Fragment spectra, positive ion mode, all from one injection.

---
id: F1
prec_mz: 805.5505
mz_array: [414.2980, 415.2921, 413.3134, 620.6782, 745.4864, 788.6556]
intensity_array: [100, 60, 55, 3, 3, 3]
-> Unassigned. Eluted at 12.1 min.

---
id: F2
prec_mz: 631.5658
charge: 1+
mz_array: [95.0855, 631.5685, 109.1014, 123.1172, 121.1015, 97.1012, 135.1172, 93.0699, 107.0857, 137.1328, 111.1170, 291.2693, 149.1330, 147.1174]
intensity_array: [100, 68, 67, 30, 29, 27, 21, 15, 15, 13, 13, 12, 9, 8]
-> Ion formula C41H75O4+; adduct and structure open. Class: Glycerolipids. Confidence 0.99. Eluted at 19.5 min.
Peaks:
- m/z 631.5685 C41H75O4+ precursor
- m/z 291.2693 C20H35O+
- m/z 149.1330 C11H17+
- m/z 147.1174 C11H15+
- m/z 137.1328 C10H17+
- m/z 135.1172 C10H15+
- m/z 123.1172 C9H15+
- m/z 121.1015 C9H13+
- m/z 111.1170 C8H15+
- m/z 109.1014 C8H13+
- m/z 107.0857 C8H11+
- m/z 97.1012 C7H13+
- m/z 95.0855 C7H11+
- m/z 93.0699 C7H9+

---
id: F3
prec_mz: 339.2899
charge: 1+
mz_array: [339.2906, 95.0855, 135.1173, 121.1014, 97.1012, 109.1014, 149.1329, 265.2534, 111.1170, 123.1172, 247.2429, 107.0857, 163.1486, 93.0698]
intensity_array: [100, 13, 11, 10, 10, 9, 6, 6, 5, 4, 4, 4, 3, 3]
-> Ion formula C21H39O3+; adduct and structure open. Confidence 1.00. Eluted at 16.0 min.
Peaks:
- m/z 339.2906 C21H39O3+ precursor
- m/z 265.2534 C18H33O+ (loss of C3H6O2)
- m/z 247.2429 C18H31+ (loss of C3H8O3)
- m/z 163.1486 C12H19+
- m/z 149.1329 C11H17+
- m/z 135.1173 C10H15+
- m/z 123.1172 C9H15+
- m/z 121.1014 C9H13+
- m/z 111.1170 C8H15+
- m/z 109.1014 C8H13+
- m/z 107.0857 C8H11+
- m/z 97.1012 C7H13+
- m/z 95.0855 C7H11+
- m/z 93.0698 C7H9+

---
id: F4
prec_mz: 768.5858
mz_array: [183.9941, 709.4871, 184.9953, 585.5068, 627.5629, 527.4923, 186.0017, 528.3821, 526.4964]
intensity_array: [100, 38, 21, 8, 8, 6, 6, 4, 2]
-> Unassigned. Eluted at 20.2 min.

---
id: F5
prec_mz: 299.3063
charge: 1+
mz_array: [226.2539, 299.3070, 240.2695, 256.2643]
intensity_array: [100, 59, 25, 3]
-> C18H39N2O+; most likely C18H38N2O as [M+H]+. No structure assigned. Confidence 0.94. Eluted at 8.3 min.
Peaks:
- m/z 299.3070 C18H39N2O+ precursor
- m/z 240.2695 C16H34N+ (loss of C2H5NO)
- m/z 226.2539 C15H32N+ (loss of C3H7NO)

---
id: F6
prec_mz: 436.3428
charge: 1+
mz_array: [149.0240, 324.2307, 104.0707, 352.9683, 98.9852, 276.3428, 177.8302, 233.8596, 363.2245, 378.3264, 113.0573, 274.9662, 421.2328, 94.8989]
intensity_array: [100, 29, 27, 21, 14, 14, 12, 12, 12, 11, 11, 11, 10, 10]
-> Ion formula C26H46NO4+; adduct and structure open. Class: Benzene and substituted derivatives. Confidence 0.90. Eluted at 12.3 min.
Peaks:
- m/z 324.2307 C19H32O4+•
- m/z 149.0240 C8H5O3+

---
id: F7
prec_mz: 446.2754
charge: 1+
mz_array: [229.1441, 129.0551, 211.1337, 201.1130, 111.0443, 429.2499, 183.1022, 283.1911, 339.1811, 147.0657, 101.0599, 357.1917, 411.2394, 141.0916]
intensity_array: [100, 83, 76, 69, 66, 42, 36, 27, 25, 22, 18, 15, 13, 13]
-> C22H40NO8+; most likely C22H36O8 as [M+NH4]+. No structure assigned. Confidence 0.90. Eluted at 4.2 min.
Possible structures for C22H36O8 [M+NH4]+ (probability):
- 0.09 O=C1CCCCC(=O)OCCCCOC(=O)CCCCC(=O)OCCCCCCO1 (in silico)
- 0.04 CC1(C)COC(=O)CCCCC(=O)OCC(C)(C)COC(=O)CCCCC(=O)OC1
- 0.03 O=C1CCCCCCC(=O)OCCCCOC(=O)CCCCC(=O)OCCCCO1 (in silico)
- 0.84 not listed
Peaks:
- m/z 429.2499 C22H37O8+ (loss of NH3)
- m/z 411.2394 C22H35O7+ (loss of H2O + NH3)
- m/z 357.1917 C18H29O7+ (loss of C4H11NO)
- m/z 283.1911 C16H27O4+
- m/z 229.1441 C12H21O4+
- m/z 211.1337 C12H19O3+
- m/z 201.1130 C10H17O4+
- m/z 183.1022 C10H15O3+
- m/z 147.0657 C6H11O4+
- m/z 141.0916 C8H13O2+
- m/z 129.0551 C6H9O3+
- m/z 111.0443 C6H7O2+
- m/z 101.0599 C5H9O2+

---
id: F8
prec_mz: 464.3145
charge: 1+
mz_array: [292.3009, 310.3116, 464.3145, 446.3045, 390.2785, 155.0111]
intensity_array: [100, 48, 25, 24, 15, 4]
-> Lipid LPE O-18:2 (C23H46NO6P, [M+H]+); chains and positions are not fixed. Confidence 0.95. Eluted at 8.9 min.
Peaks:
- m/z 464.3145 C23H47NO6P+ precursor
- m/z 446.3045 C23H45NO5P+ (loss of H2O)
- m/z 390.2785 C20H41NO4P+ (loss of C3H6O2)
- m/z 310.3116 C20H40NO+
- m/z 292.3009 C20H38N+

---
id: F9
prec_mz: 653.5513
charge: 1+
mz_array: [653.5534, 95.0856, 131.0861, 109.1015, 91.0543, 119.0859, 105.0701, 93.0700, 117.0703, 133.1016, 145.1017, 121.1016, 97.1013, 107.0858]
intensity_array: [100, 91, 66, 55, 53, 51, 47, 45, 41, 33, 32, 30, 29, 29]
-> Ion formula C43H73O4+; adduct and structure open. Class: Glycerolipids. Confidence 0.98. Eluted at 17.7 min.
Peaks:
- m/z 653.5534 C43H73O4+ precursor
- m/z 145.1017 C11H13+
- m/z 133.1016 C10H13+
- m/z 131.0861 C10H11+
- m/z 121.1016 C9H13+
- m/z 119.0859 C9H11+
- m/z 117.0703 C9H9+
- m/z 109.1015 C8H13+
- m/z 107.0858 C8H11+
- m/z 105.0701 C8H9+
- m/z 97.1013 C7H13+
- m/z 95.0856 C7H11+
- m/z 93.0700 C7H9+
- m/z 91.0543 C7H7+

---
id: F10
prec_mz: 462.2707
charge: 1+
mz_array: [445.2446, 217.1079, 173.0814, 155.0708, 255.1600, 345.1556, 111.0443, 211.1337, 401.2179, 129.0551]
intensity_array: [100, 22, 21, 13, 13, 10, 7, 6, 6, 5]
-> C22H40NO9+; most likely C22H36O9 as [M+NH4]+. No structure assigned. Confidence 0.82. Eluted at 3.6 min.
Peaks:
- m/z 445.2446 C22H37O9+ (loss of NH3)
- m/z 401.2179 C20H33O8+ (loss of C2H7NO)
- m/z 345.1556 C16H25O8+
- m/z 255.1600 C14H23O4+
- m/z 217.1079 C10H17O5+
- m/z 211.1337 C12H19O3+
- m/z 173.0814 C8H13O4+
- m/z 155.0708 C8H11O3+
- m/z 129.0551 C6H9O3+
- m/z 111.0443 C6H7O2+

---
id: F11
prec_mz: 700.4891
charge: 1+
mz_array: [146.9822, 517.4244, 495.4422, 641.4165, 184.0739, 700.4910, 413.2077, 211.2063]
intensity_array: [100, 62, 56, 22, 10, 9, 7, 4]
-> [M+Na]+ of C36H72NO8P. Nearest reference: PC 28:0; the fit is partial. (phosphatidylcholine). Eluted at 16.5 min.
Peaks:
- m/z 700.4910 C36H72NNaO8P+ precursor
- m/z 495.4422 C31H59O4+
- m/z 413.2077 C19H35NaO6P+
- m/z 211.2063 C14H27O+
- m/z 146.9822 C2H5NaO4P+

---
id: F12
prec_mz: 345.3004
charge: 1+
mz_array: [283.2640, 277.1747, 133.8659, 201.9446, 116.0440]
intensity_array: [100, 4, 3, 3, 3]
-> Ion formula C20H41O4+; adduct and structure open. Class: Fatty Acyls. Confidence 0.97. Eluted at 10.7 min.
Possible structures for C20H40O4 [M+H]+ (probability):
- 0.33 2-(2-hydroxyethoxy)ethyl hexadecanoate, CCCCCCCCCCCCCCCC(=O)OCCOCCO
- 0.05 14-(1-hydroxyethoxy)-3,3,14-trimethylpentadecanoic acid, CC(O)OC(C)(C)CCCCCCCCCCC(C)(C)CC(=O)O
- 0.62 not listed
Peaks:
- m/z 283.2640 C18H35O2+ (loss of C2H6O2)

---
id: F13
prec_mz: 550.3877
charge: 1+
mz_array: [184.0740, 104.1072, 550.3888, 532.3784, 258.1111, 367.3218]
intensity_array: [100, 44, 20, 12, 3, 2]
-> [M+H]+ of LPC 20:1, C28H56NO7P (rule-based lipid annotation). The chain is known only by its carbons and double bonds. Eluted at 9.5 min.
Peaks:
- m/z 550.3888 C28H57NO7P+ precursor
- m/z 532.3784 C28H55NO6P+ (loss of H2O)
- m/z 184.0740 C5H15NO4P+
- m/z 104.1072 C5H14NO+

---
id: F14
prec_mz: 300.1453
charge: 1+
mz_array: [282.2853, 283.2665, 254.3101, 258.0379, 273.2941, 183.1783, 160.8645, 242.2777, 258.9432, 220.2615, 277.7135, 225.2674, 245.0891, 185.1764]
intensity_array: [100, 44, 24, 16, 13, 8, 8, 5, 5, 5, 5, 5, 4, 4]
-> Unknown. Eluted at 6.9 min.

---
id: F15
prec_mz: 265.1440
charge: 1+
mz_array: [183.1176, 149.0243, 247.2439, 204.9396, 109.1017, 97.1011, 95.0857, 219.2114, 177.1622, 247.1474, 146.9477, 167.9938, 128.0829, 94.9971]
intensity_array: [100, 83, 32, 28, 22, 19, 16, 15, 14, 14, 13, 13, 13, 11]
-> Ion formula C15H21O4+; adduct and structure open. Confidence 0.93. Eluted at 6.3 min.
Peaks:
- m/z 183.1176 C14H15+ (loss of CH6O4)
- m/z 149.0243 C8H5O3+
- m/z 109.1017 C8H13+
- m/z 97.1011 C7H13+
- m/z 95.0857 C7H11+

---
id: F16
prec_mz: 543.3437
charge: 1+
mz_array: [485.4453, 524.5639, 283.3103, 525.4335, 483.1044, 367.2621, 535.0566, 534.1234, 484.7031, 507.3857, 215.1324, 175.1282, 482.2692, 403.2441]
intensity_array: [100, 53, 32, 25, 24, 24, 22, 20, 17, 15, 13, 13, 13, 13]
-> Unknown. Eluted at 7.6 min.

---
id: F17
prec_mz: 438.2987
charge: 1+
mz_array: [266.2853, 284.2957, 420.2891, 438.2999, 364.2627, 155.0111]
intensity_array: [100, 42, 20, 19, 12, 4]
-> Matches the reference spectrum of LPE O-16:1: C21H44NO6P, ion [M+H]+. Belongs to ether lysophosphatidylethanolamine. Eluted at 8.6 min.
Peaks:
- m/z 438.2999 C21H45NO6P+ precursor
- m/z 420.2891 C21H43NO5P+ (loss of H2O)
- m/z 364.2627 C18H39NO4P+ (loss of C3H6O2)
- m/z 284.2957 C18H38NO+
- m/z 266.2853 C18H36N+
- m/z 155.0111 C3H8O5P+

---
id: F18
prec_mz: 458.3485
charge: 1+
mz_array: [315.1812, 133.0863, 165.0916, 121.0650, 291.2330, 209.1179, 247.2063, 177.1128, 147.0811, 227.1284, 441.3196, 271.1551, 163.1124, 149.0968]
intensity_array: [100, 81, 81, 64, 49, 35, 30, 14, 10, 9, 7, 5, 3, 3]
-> C25H48NO6+; most likely C25H44O6 as [M+NH4]+. No structure assigned. Class: Benzene and substituted derivatives. Confidence 1.00. Eluted at 7.1 min.
Possible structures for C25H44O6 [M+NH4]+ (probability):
- 0.43 CCCCCCC(C)(C)c1ccc(OCCOCCOCCOCCOCCO)cc1
- 0.11 CCCCCCCCCc1ccc(OCCOCCOCCOCCOCCO)cc1
- 0.04 CCCCCC(C)(CC)c1ccc(OCCOCCOCCOCCOCCO)cc1
- 0.04 CCC(C)CCC(CC)c1ccc(OCCOCCOCCOCCOCCO)cc1
- 0.38 not listed
Peaks:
- m/z 315.1812 C16H27O6+
- m/z 271.1551 C14H23O5+
- m/z 247.2063 C17H27O+
- m/z 227.1284 C12H19O4+
- m/z 209.1179 C12H17O3+
- m/z 165.0916 C10H13O2+
- m/z 147.0811 C10H11O+
- m/z 121.0650 C8H9O+

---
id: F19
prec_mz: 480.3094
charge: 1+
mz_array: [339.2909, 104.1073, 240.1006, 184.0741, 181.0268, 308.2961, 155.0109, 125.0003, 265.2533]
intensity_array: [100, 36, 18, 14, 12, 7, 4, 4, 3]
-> Ion formula C23H47NO7P+; adduct and structure open. Class: Glycerophospholipids. Confidence 1.00. Eluted at 8.2 min.
Peaks:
- m/z 339.2909 C21H39O3+
- m/z 308.2961 C20H38NO+
- m/z 240.1006 C8H19NO5P+
- m/z 184.0741 C5H15NO4P+
- m/z 181.0268 C5H10O5P+
- m/z 155.0109 C3H8O5P+
- m/z 104.1073 C5H14NO+

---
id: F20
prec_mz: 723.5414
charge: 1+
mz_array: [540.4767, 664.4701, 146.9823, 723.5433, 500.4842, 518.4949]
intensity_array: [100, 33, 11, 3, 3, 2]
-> Lipid SM 34:2;O2 (C39H77N2O6P, [M+Na]+); chains and positions are not fixed. Confidence 0.98. Eluted at 16.9 min.
Peaks:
- m/z 723.5433 C39H77N2NaO6P+ precursor
- m/z 664.4701 C36H68NNaO6P+ (loss of C3H9N)
- m/z 540.4767 C34H63NNaO2+
- m/z 146.9823 C2H5NaO4P+

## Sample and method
Source: Homo sapiens
Acquired on: LTQ Orbitrap Velos
Sample metadata: genotype: empty vector control; method: positive ion mode lipidomics, LC-MS/MS; strain: HEK293T cell line; material: cultured cells (lipid extract)
Title: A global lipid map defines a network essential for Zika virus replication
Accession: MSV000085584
